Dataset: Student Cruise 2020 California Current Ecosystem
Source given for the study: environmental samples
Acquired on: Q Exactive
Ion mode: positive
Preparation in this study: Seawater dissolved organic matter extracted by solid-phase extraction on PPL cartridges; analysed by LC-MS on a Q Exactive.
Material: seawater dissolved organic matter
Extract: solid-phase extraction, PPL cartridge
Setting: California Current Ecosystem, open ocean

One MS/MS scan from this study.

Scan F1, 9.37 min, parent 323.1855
155.107	100	C9H15O2+
113.096	57	C7H13O+
95.086	30	C7H11+
97.065	30	C6H9O+
291.159	30	C17H23O4+ (loss of CH4O)
231.138	25	C15H19O2+ (loss of C3H8O3)
107.086	22	C8H11+
245.154	20	C16H21O2+ (loss of C2H6O3)
185.133	19	C14H17+
171.117	19	C13H15+
109.102	19	C8H13+
263.165	18	C16H23O3+ (loss of C2H4O2)
323.185	17	C18H27O5+ (precursor)
93.070	16	C7H9+
273.149	15	C17H21O3+ (loss of CH6O2)
105.070	15	C8H9+
121.101	15	C9H13+
133.101	15
135.080	15	C9H11O+
305.175	15	C18H25O4+ (loss of H2O)
119.086	14	C9H11+
217.123	14	C14H17O2+
213.127	13	C15H17O+
157.101	13	C12H13+
145.101	13	C11H13+
147.117	13	C11H15+
175.111	13	C12H15O+
159.117	13	C12H15+
The ion is C18H27O5+.
